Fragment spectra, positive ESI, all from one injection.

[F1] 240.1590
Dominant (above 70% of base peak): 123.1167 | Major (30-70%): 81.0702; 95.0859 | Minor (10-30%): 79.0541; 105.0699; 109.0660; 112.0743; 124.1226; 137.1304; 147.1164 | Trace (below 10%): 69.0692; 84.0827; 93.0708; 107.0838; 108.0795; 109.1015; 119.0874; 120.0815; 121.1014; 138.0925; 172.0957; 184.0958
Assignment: The ion is C13H22NO3+. Retention time: 210 s.
Fragment ions: 69.0692: C5H9+; 79.0541: C6H7+; 81.0702: C6H9+; 95.0859: C7H11+; 105.0699: C8H9+; 109.1015: C8H13+; 121.1014: C9H13+; 123.1167: C9H15+; 147.1164: C11H15+ (loss of C2H7NO3); 172.0957: C8H14NO3+ (loss of C5H8); 184.0958: C9H14NO3+ (loss of C4H8)

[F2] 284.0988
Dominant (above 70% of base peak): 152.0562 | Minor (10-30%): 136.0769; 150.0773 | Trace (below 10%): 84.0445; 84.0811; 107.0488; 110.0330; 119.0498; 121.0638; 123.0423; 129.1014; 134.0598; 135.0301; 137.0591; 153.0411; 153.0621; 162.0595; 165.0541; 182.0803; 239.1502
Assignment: Likely formula C10H13N5O5 ([M+H]+, ion C10H14N5O5+). Retention time: 31 s.
Structure candidates for C10H13N5O5 [M+H]+, most likely first: Guanosine, Nc1nc2c(ncn2C2OC(CO)C(O)C2O)c(=O)[nH]1 0.26; O=c1[nH]c(NC2OCC(O)C(O)C2O)nc2nc[nH]c12 0.06; Crotonoside, Nc1nc(O)nc2c1ncn2C1OC(CO)C(O)C1O 0.04; none of these 0.64
Fragment ions: 84.0811: C5H10N+; 135.0301: C5H3N4O+; 150.0773: C6H8N5+; 152.0562: C5H6N5O+; 153.0411: C5H5N4O2+

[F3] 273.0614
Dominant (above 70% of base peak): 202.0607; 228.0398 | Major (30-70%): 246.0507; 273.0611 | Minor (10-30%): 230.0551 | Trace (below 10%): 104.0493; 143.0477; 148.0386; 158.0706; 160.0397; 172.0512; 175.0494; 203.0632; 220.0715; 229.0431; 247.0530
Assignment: Likely formula C12H8N4O4 ([M+H]+, ion C12H9N4O4+). Retention time: 179 s.
Structure candidates for C12H8N4O4 [M+H]+, most likely first: 10-methyl-2,4-dioxobenzo[g]pteridine-7-carboxylic acid, Cn1c2nc(=O)[nH]c(=O)c-2nc2cc(C(=O)O)ccc21 0.25; 7-methyl-2,4-dioxo-1H-benzo[g]pteridine-8-carboxylic acid, Cc1cc2nc3c(=O)[nH]c(=O)[nH]c3nc2cc1C(=O)O 0.18; 8-methyl-2,4-dioxo-1H-benzo[g]pteridine-7-carboxylic acid, Cc1cc2nc3[nH]c(=O)[nH]c(=O)c3nc2cc1C(=O)O 0.11; 4-(2,6-dioxo-3,5-dihydropurin-8-yl)benzoic acid, O=C1NC(=O)C2N=C(c3ccc(C(=O)O)cc3)N=C2N1 0.05; none of these 0.41
Fragment ions: 104.0493: C7H6N+; 148.0386: C8H6NO2+; 202.0607: C10H8N3O2+ (loss of C2HNO2); 228.0398: C11H6N3O3+ (loss of CH3NO); 230.0551: C11H8N3O3+ (loss of HNCO); 246.0507: C11H8N3O4+ (loss of HCN); 273.0611: C12H9N4O4+ precursor

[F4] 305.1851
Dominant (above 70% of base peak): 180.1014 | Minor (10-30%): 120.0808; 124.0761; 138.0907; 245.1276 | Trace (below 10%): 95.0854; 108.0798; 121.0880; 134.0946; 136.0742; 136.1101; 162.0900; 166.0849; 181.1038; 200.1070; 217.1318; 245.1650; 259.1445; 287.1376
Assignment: The ion is C17H25N2O3+. Retention time: 231 s.
Fragment ions: 95.0854: C7H11+; 108.0798: C7H10N+; 120.0808: C8H10N+; 124.0761: C7H10NO+; 138.0907: C8H12NO+; 166.0849: C9H12NO2+; 180.1014: C10H14NO2+; 200.1070: C13H14NO+; 245.1276: C14H17N2O2+ (loss of C3H8O); 245.1650: C15H21N2O+ (loss of C2H4O2); 259.1445: C15H19N2O2+ (loss of C2H6O)

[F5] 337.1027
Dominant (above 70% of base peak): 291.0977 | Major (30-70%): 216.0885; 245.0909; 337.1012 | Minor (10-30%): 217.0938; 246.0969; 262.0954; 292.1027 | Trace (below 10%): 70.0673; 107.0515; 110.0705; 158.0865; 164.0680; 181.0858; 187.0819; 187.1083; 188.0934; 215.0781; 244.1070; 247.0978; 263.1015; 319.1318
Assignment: Ion formula probably C15H17N2O7+. Retention time: 58 s.
Fragment ions: 216.0885: C12H12N2O2+•; 245.0909: C13H13N2O3+ (loss of C2H4O4); 263.1015: C13H15N2O4+ (loss of C2H2O3); 291.0977: C14H15N2O5+ (loss of CH2O2); 337.1012: C15H17N2O7+ precursor

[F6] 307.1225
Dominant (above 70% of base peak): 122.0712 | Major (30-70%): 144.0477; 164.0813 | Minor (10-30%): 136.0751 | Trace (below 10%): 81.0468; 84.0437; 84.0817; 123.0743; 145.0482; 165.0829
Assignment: Likely formula C14H19N4O2S ([M]+, ion C14H19N4O2S+). Retention time: 34 s.
Structure candidates for C14H19N4O2S [M]+, most likely first: CC(=O)Nc1nc(C)ncc1C[n+]1csc(CCO)c1C (in silico) 0.20; CC(=O)OCCc1sc[n+](Cc2cnc(C)nc2N)c1C 0.09; CC(=O)Nc1ccc(C[n+]2csc(CCO)c2C)c(N)n1 0.03; none of these 0.68
Fragment ions: 122.0712: C6H8N3+; 136.0751: C8H10NO+; 144.0477: C6H10NOS+; 164.0813: C8H10N3O+

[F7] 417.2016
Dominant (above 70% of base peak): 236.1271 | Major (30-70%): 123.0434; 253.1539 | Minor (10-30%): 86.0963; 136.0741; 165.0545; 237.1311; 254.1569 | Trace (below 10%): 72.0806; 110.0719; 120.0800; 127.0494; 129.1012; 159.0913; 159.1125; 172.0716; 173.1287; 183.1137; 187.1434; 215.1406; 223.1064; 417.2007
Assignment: Likely formula C22H28N2O6 ([M+H]+, ion C22H29N2O6+). Retention time: 197 s.
Structure candidates for C22H28N2O6 [M+H]+, most likely first: O=C(CCc1ccc(O)c(O)c1)NCCCCNC(=O)CCc1ccc(O)c(O)c1 (in silico) 0.21; O=C(CCc1ccc(O)cc1O)NCCCCNC(=O)CCc1ccc(O)cc1O 0.04; none of these 0.75
Fragment ions: 72.0806: C4H10N+; 86.0963: C5H12N+; 120.0800: C8H10N+; 123.0434: C7H7O2+; 127.0494: C5H7N2O2+; 129.1012: C6H13N2O+; 159.0913: C10H11N2+; 159.1125: C7H15N2O2+; 165.0545: C9H9O3+; 173.1287: C8H17N2O2+; 187.1434: C9H19N2O2+; 223.1064: C11H15N2O3+; 236.1271: C13H18NO3+; 253.1539: C13H21N2O3+; 417.2007: C22H29N2O6+ precursor

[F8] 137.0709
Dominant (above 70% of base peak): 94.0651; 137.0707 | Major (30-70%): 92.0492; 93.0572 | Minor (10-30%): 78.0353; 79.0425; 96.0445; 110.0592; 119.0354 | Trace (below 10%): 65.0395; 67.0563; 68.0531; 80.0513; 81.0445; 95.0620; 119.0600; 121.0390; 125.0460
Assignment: The ion is C7H9N2O+. Class: Pyridines and derivatives. Retention time: 16 s.
Structure candidates for C7H9N2O [M]+, most likely first: 1-Methylnicotinamide, C[n+]1cccc(C(N)=O)c1 0.44; none of these 0.56
Fragment ions: 81.0445: C4H5N2+ (loss of C3H4O); 92.0492: C6H6N+ (loss of CH3NO); 93.0572: C6H7N+•; 94.0651: C6H8N+ (loss of HNCO); 96.0445: C5H6NO+ (loss of C2H3N); 110.0592: C6H8NO+ (loss of HCN); 119.0354: C7H5NO+•; 119.0600: C7H7N2+ (loss of H2O); 121.0390: C6H5N2O+ (loss of CH4); 137.0707: C7H9N2O+ precursor

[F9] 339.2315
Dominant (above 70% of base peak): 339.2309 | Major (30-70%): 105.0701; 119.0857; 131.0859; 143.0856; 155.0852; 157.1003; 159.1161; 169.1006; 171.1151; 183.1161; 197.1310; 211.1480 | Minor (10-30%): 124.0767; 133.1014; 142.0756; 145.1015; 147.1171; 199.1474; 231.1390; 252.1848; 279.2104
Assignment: The ion is C23H31O2+. Retention time: 245 s.
Fragment ions: 105.0701: C8H9+; 119.0857: C9H11+; 131.0859: C10H11+; 133.1014: C10H13+; 143.0856: C11H11+; 145.1015: C11H13+; 147.1171: C11H15+; 155.0852: C12H11+; 157.1003: C12H13+; 159.1161: C12H15+; 169.1006: C13H13+; 183.1161: C14H15+; 197.1310: C15H17+; 199.1474: C15H19+; 211.1480: C16H19+; 279.2104: C21H27+ (loss of C2H4O2); 339.2309: C23H31O2+ precursor

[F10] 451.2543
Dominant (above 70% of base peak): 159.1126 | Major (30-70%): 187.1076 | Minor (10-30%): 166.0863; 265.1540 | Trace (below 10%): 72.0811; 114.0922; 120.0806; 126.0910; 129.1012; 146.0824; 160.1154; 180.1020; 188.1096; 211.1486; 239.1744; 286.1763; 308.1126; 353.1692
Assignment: Likely formula C22H34N4O6 ([M+H]+, ion C22H35N4O6+). Retention time: 212 s.
Structure candidates for C22H34N4O6 [M+H]+, most likely first: CC(C)C(NC(=O)C(N)CO)C(=O)NC(C(=O)NC(Cc1ccccc1)C(=O)O)C(C)C (in silico) 0.22; none of these 0.78
Fragment ions: 72.0811: C4H10N+; 120.0806: C8H10N+; 159.1126: C7H15N2O2+; 166.0863: C9H12NO2+; 180.1020: C10H14NO2+; 187.1076: C8H15N2O3+; 239.1744: C13H23N2O2+; 265.1540: C14H21N2O3+; 353.1692: C17H25N2O6+ (loss of C5H10N2)

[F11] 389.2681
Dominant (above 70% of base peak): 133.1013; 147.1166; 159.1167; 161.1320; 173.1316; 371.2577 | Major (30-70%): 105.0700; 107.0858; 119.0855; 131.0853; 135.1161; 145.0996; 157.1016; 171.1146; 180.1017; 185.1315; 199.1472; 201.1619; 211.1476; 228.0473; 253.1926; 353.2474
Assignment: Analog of 9-acetyl-17-hydroxy-10,14-dimethyl-20-oxahexacyclo[11.9.0.0<2,10>.0<4,9>.0<14, 19>.0<19,21>]docosane (CC(=O)C12CCCCC1CC1C3CC4OC45CC(O)CCC5(C)C3CCC12C); mass difference +1.9793, +O -CH2. Likely C24H36O4, observed as [M+H]+. Treat the relationship as a lead only. Retention time: 256 s.
Fragment ions: 105.0700: C8H9+; 107.0858: C8H11+; 119.0855: C9H11+; 131.0853: C10H11+; 133.1013: C10H13+; 135.1161: C10H15+; 147.1166: C11H15+; 157.1016: C12H13+; 159.1167: C12H15+; 161.1320: C12H17+; 173.1316: C13H17+; 185.1315: C14H17+; 199.1472: C15H19+; 211.1476: C16H19+; 353.2474: C24H33O2+ (loss of 2 H2O); 371.2577: C24H35O3+ (loss of H2O)

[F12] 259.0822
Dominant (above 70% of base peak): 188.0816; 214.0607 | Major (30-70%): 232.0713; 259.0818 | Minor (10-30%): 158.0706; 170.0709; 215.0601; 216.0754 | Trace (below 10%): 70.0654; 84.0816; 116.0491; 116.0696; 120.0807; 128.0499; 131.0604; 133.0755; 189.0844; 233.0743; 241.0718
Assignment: Likely formula C12H10N4O3 ([M+H]+, ion C12H11N4O3+). Class: Pteridines and derivatives. Retention time: 175 s.
Structure candidates for C12H10N4O3 [M+H]+, most likely first: 11-hydroxylumichrome, Cc1cc2nc3[nH]c(=O)[nH]c(=O)c3nc2cc1CO 0.30; 8-(hydroxymethyl)-7-methyl-1H-benzo[g]pteridine-2,4-dione, Cc1cc2nc3c(=O)[nH]c(=O)nc-3[nH]c2cc1CO (in silico) 0.06; none of these 0.64
Fragment ions: 128.0499: C9H6N+; 131.0604: C8H7N2+; 133.0755: C8H9N2+; 158.0706: C9H8N3+; 170.0709: C10H8N3+ (loss of C2H3NO3); 188.0816: C10H10N3O+ (loss of C2HNO2); 214.0607: C11H8N3O2+ (loss of CH3NO); 216.0754: C11H10N3O2+ (loss of HNCO); 232.0713: C11H10N3O3+ (loss of HCN); 259.0818: C12H11N4O3+ precursor

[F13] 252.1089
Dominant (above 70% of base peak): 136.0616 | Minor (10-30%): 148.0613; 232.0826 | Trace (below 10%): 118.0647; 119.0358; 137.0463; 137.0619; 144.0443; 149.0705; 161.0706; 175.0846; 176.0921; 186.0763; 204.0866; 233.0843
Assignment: Likely formula C10H13N5O3 ([M+H]+, ion C10H14N5O3+). Retention time: 29 s.
Structure candidates for C10H13N5O3 [M+H]+, most likely first: cordycepin, Nc1ncnc2c1ncn2C1OC(CO)CC1O 0.30; Deoxyadenosine, Nc1ncnc2c1ncn2C1CC(O)C(CO)O1 0.07; 5'-deoxyadenosine, CC1OC(n2cnc3c(N)ncnc32)C(O)C1O 0.05; none of these 0.58
Fragment ions: 118.0647: C8H8N+; 119.0358: C5H3N4+; 136.0616: C5H6N5+; 137.0463: C5H5N4O+; 148.0613: C6H6N5+; 149.0705: C8H9N2O+; 161.0706: C9H9N2O+ (loss of CH5N3O2); 176.0921: C8H10N5+ (loss of C2H4O3); 186.0763: C9H8N5+ (loss of CH6O3); 204.0866: C9H10N5O+ (loss of CH4O2)

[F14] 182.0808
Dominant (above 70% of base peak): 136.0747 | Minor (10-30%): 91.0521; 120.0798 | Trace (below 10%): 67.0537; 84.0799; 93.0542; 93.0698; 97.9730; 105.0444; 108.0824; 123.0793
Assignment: Likely formula C9H11NO3 ([M+H]+, ion C9H12NO3+). Retention time: 195 s.
Structure candidates for C9H11NO3 [M+H]+, most likely first: 3-Hydroxyphenylalanine, NC(Cc1cccc(O)c1)C(=O)O 0.15; none of these 0.85
Fragment ions: 67.0537: C5H7+; 84.0799: C5H10N+ (loss of C4H2O3); 93.0542: C3H9O3+ (loss of C6H3N); 93.0698: C7H9+ (loss of C2H3NO3); 120.0798: C8H10N+ (loss of CH2O3); 123.0793: C8H11O+ (loss of CHNO2); 136.0747: C8H10NO+ (loss of CH2O2)

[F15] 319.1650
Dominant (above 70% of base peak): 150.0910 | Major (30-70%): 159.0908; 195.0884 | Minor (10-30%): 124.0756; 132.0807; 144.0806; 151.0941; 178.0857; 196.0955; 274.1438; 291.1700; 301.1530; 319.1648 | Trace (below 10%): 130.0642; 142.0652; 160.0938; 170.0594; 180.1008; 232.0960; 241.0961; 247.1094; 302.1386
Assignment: The ion is C17H23N2O4+. Retention time: 215 s.
Fragment ions: 124.0756: C7H10NO+; 130.0642: C9H8N+; 132.0807: C9H10N+; 142.0652: C10H8N+; 144.0806: C10H10N+; 150.0910: C9H12NO+; 159.0908: C10H11N2+; 170.0594: C11H8NO+; 178.0857: C10H12NO2+; 180.1008: C10H14NO2+; 195.0884: C10H13NO3+•; 196.0955: C10H14NO3+; 241.0961: C14H13N2O2+ (loss of C3H10O2); 274.1438: C16H20NO3+ (loss of CH3NO); 291.1700: C16H23N2O3+ (loss of CO); 301.1530: C17H21N2O3+ (loss of H2O); 302.1386: C17H20NO4+ (loss of NH3); 319.1648: C17H23N2O4+ precursor

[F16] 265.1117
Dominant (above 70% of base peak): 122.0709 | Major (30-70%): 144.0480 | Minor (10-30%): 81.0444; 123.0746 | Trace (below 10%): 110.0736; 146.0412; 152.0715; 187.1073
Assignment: Putatively Thiamine (C12H17N4OS, [M]+): Cc1ncc(C[n+]2csc(CCO)c2C)c(N)n1. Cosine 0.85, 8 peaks. Retention time: 61 s.
Fragment ions: 81.0444: C4H5N2+; 122.0709: C6H8N3+ (piece *Cc1cnc(C)nc1N); 144.0480: C6H10NOS+

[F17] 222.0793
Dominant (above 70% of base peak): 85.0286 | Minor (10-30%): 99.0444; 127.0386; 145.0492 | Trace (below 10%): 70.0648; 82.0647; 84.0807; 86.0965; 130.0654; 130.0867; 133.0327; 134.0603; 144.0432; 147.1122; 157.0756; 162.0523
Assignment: Level 4: C8H15NO4S | [M+H]+. Retention time: 30 s.
Fragment ions: 84.0807: C5H10N+; 85.0286: C4H5O2+; 86.0965: C5H12N+; 99.0444: C5H7O2+; 127.0386: C6H7O3+ (loss of C2H9NOS); 145.0492: C6H9O4+ (loss of C2H7NS)

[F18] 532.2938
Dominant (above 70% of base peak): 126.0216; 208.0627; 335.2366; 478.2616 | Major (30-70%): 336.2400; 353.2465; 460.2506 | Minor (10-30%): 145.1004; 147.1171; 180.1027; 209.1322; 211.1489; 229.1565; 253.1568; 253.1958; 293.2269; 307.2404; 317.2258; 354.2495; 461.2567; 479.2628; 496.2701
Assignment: The ion is C26H46NO8S+. Class: Steroids and steroid derivatives. Retention time: 232 s.
Fragment ions: 126.0216: C2H8NO3S+; 145.1004: C11H13+; 147.1171: C11H15+; 208.0627: C7H14NO4S+; 209.1322: C16H17+; 307.2404: C23H31+; 317.2258: C24H29+; 335.2366: C24H31O+; 353.2465: C24H33O2+; 460.2506: C26H38NO4S+ (loss of H8O4); 478.2616: C26H40NO5S+ (loss of 3 H2O); 496.2701: C26H42NO6S+ (loss of 2 H2O)

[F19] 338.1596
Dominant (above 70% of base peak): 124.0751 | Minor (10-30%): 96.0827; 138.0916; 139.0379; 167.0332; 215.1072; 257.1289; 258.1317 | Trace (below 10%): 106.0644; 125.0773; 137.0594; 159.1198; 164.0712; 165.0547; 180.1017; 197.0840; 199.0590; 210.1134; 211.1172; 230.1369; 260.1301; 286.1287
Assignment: The ion is C17H24NO6+. Retention time: 242 s.
Fragment ions: 106.0644: C7H8N+; 124.0751: C7H10NO+; 137.0594: C8H9O2+; 138.0916: C8H12NO+; 139.0379: C7H7O3+; 165.0547: C9H9O3+; 167.0332: C8H7O4+; 180.1017: C10H14NO2+; 199.0590: C9H11O5+; 211.1172: C8H19O6+; 286.1287: C13H20NO6+ (loss of C4H4)

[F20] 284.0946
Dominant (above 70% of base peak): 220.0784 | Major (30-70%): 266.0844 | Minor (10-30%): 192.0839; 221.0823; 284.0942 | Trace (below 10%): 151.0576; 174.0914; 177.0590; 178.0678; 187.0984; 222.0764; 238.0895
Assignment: Likely formula C13H17NO4S ([M+H]+, ion C13H18NO4S+). Retention time: 156 s.
Fragment ions: 174.0914: C11H12NO+; 178.0678: C10H12NS+; 192.0839: C11H14NS+ (loss of C2H4O4); 220.0784: C12H14NOS+ (loss of CH2O2 + H2O); 238.0895: C12H16NO2S+ (loss of CH2O2); 266.0844: C13H16NO3S+ (loss of H2O); 284.0942: C13H18NO4S+ precursor

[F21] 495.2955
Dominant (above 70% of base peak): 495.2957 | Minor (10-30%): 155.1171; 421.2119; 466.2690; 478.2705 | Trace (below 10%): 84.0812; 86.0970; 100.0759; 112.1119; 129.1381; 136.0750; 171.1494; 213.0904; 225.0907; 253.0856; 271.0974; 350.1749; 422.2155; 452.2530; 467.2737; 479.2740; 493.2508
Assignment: Likely formula C28H38N4O4 ([M+H]+, ion C28H39N4O4+). Retention time: 206 s.
Structure candidates for C28H38N4O4 [M+H]+, most likely first: O=C1CC2NCCCNCCCCN(CCCN1)C(=O)CCc1ccc(O)c(c1)Oc1ccc2cc1 (in silico) 0.14; O=C1CC2NCCCNCCCCN(CCCN1)C(=O)C(Cc1ccc(O)cc1)c1cc2ccc1O (in silico) 0.03; none of these 0.83
Fragment ions: 84.0812: C5H10N+; 86.0970: C5H12N+; 100.0759: C5H10NO+; 112.1119: C7H14N+; 129.1381: C7H17N2+; 136.0750: C8H10NO+; 155.1171: C8H15N2O+; 171.1494: C9H19N2O+; 213.0904: C14H13O2+; 225.0907: C15H13O2+; 253.0856: C16H13O3+; 271.0974: C17H11N4+; 350.1749: C22H24NO3+; 421.2119: C25H29N2O4+ (loss of C3H10N2); 452.2530: C26H34N3O4+ (loss of C2H5N); 466.2690: C27H36N3O4+ (loss of CH3N); 478.2705: C28H36N3O4+ (loss of NH3); 495.2957: C28H39N4O4+ precursor

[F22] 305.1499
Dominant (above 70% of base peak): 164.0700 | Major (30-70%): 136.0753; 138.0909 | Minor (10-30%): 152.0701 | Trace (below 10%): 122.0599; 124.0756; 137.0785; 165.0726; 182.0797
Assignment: The ion is C16H21N2O4+. Class: Pyridines and derivatives. Retention time: 209 s.
Fragment ions: 124.0756: C7H10NO+; 136.0753: C8H10NO+; 138.0909: C8H12NO+; 152.0701: C8H10NO2+; 164.0700: C9H10NO2+; 182.0797: C9H12NO3+

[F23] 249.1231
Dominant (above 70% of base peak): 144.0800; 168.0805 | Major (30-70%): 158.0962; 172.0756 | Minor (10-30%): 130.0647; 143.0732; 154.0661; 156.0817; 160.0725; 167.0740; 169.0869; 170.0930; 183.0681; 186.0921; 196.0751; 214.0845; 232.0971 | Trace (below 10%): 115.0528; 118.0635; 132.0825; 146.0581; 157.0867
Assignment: Likely formula C13H16N2O3 ([M+H]+, ion C13H17N2O3+). Retention time: 106 s.
Structure candidates for C13H16N2O3 [M+H]+, most likely first: 2-amino-3-[2-(2-hydroxyethyl)-1H-indol-3-yl]propanoic acid, NC(Cc1c(CCO)[nH]c2ccccc12)C(=O)O 0.26; NC(CC12COCC1Nc1ccccc12)C(=O)O 0.06; NC(CC12CCOC1Nc1ccccc12)C(=O)O 0.04; NC(CC12OCCC1Nc1ccccc12)C(=O)O 0.04; none of these 0.60
Fragment ions: 130.0647: C9H8N+; 143.0732: C10H9N+•; 144.0800: C10H10N+; 158.0962: C11H12N+ (loss of C2H5NO3); 168.0805: C12H10N+ (loss of CH7NO3); 172.0756: C11H10NO+ (loss of C2H7NO2); 183.0681: C12H9NO+•; 196.0751: C13H10NO+ (loss of 2 H2O + NH3); 232.0971: C13H14NO3+ (loss of NH3)

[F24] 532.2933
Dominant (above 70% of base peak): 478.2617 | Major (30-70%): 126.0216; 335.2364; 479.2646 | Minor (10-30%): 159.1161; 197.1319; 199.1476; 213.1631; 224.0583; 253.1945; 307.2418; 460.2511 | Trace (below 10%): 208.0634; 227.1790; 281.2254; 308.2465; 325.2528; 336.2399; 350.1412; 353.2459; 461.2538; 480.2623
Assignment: Level 3: related to the [M+H]+ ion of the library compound, CC(CCC(O)C(C)C(=O)NCCS(=O)(=O)O)C1CCC2C3C(O)CC4CC(O)CCC4(C)C3CC(O)C12C, with -C3H6 (-42.0470 Da). So [M+H]+ of C26H45NO8S. The scaffold is a hypothesis. Retention time: 253 s.
Fragment ions: 126.0216: C2H8NO3S+; 159.1161: C12H15+; 197.1319: C15H17+; 199.1476: C15H19+; 208.0634: C7H14NO4S+; 213.1631: C16H21+; 227.1790: C17H23+; 253.1945: C19H25+; 281.2254: C21H29+; 307.2418: C23H31+; 335.2364: C24H31O+; 353.2459: C24H33O2+; 460.2511: C26H38NO4S+ (loss of H8O4); 478.2617: C26H40NO5S+ (loss of 3 H2O); 480.2623: C22H42NO8S+ (loss of C4H4)

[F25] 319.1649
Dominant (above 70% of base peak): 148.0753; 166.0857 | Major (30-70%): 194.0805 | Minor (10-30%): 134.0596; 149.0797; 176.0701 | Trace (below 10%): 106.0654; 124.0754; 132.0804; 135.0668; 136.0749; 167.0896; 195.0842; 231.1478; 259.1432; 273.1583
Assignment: Likely formula C17H22N2O4 ([M+H]+, ion C17H23N2O4+). Retention time: 237 s.
Fragment ions: 106.0654: C7H8N+; 124.0754: C7H10NO+; 132.0804: C9H10N+; 134.0596: C8H8NO+; 136.0749: C8H10NO+; 148.0753: C9H10NO+; 166.0857: C9H12NO2+; 176.0701: C10H10NO2+; 194.0805: C10H12NO3+; 259.1432: C15H19N2O2+ (loss of C2H4O2)

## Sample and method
Source: Mus musculus
Mass spectrometer: maXis
Preparation in this study: Fecal samples extracted with methanol; C18 reversed-phase UHPLC, Bruker maXis Impact, positive polarity LC-MS/MS.
Study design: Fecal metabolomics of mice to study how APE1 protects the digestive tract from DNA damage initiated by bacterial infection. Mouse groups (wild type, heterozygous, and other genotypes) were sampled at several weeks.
Material: feces
Method: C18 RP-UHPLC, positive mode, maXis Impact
Extract: methanol
Study: SEED Mouse Fecal
